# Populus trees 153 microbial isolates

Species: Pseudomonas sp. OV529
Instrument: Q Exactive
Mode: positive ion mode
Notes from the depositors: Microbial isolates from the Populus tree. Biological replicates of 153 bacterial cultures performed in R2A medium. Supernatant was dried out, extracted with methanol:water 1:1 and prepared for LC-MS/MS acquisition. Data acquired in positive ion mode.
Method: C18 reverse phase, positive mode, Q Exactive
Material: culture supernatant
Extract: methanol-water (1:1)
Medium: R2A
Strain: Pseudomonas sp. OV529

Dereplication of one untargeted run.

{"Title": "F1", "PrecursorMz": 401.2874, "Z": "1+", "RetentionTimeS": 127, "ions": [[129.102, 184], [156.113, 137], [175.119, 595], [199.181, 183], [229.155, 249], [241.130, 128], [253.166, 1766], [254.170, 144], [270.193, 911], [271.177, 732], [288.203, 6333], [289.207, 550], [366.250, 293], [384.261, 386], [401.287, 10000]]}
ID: Composition C18H37N6O4+; not identified further. Likely class: Polypeptides.
Assigned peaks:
401.287 C18H37N6O4+ precursor
384.261 C18H34N5O4+
366.250 C18H32N5O3+
288.203 C12H26N5O3+
271.177 C12H23N4O3+
270.193 C12H24N5O2+
253.166 C12H21N4O2+
175.119 C6H15N4O2+

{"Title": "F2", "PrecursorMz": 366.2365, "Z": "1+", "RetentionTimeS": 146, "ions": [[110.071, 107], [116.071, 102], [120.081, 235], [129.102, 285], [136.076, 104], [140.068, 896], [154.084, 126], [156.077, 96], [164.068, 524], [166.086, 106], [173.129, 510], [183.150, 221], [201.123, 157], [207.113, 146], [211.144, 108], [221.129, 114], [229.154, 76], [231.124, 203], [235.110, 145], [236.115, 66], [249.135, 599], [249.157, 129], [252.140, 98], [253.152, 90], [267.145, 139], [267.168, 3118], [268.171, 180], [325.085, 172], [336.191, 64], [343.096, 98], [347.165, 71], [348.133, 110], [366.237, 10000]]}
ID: Likely formula C17H33N3O4 ([M+Na]+, ion C17H33N3NaO4+). This ion alone may not settle the call.
Assigned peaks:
366.237 C17H33N3NaO4+ precursor
267.168 C12H24N2NaO3+
249.157 C12H22N2NaO2+
201.123 C9H17N2O3+
183.150 C10H19N2O+
173.129 C8H17N2O2+
164.068 C7H11NNaO2+
154.084 C6H13NNaO2+
140.068 C5H11NNaO2+
120.081 C8H10N+

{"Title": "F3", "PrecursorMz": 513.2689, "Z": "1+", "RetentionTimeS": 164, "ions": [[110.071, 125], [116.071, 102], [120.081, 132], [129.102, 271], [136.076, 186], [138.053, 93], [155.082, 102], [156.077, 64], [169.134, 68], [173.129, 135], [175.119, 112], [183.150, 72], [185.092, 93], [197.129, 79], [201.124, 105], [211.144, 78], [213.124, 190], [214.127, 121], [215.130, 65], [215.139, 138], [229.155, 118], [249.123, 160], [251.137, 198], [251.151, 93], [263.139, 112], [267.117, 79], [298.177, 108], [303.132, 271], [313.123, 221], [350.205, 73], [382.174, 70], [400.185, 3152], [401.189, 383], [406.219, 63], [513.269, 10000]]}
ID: Likely formula C25H38N4O6 ([M+Na]+, ion C25H38N4NaO6+).
Assigned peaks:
513.269 C25H38N4NaO6+ precursor
400.185 C19H27N3NaO5+
313.123 C22H17O2+
303.132 C14H20N2NaO4+
251.137 C11H20N2NaO3+
249.123 C13H17N2O3+
215.139 C10H19N2O3+
213.124 C10H17N2O3+
173.129 C8H17N2O2+
136.076 C8H10NO+
120.081 C8H10N+

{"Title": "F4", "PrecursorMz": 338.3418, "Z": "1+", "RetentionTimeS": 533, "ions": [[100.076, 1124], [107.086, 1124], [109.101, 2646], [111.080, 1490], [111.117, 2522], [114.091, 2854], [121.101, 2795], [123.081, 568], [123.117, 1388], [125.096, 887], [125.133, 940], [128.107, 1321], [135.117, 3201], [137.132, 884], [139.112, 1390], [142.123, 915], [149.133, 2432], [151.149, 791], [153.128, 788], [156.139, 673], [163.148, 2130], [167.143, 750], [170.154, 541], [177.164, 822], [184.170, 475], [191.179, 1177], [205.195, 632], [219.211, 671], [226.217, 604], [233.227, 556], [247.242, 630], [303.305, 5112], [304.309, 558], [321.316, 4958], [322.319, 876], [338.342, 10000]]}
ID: [M+H]+ of FA 22:1 amide, C22H43NO.
Assigned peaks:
338.342 C22H44NO+ precursor
321.316 C22H41O+
303.305 C22H39+
226.217 C14H28NO+
184.170 C11H22NO+
177.164 C13H21+
170.154 C10H20NO+
167.143 C11H19O+
163.148 C12H19+
156.139 C9H18NO+
153.128 C10H17O+
151.149 C11H19+
149.133 C11H17+
142.123 C8H16NO+
139.112 C9H15O+
137.132 C10H17+
135.117 C10H15+
128.107 C7H14NO+
125.133 C9H17+
125.096 C8H13O+
123.117 C9H15+
123.081 C8H11O+
121.101 C9H13+
114.091 C6H12NO+
111.117 C8H15+
111.080 C7H11O+
109.101 C8H13+
107.086 C8H11+
100.076 C5H10NO+
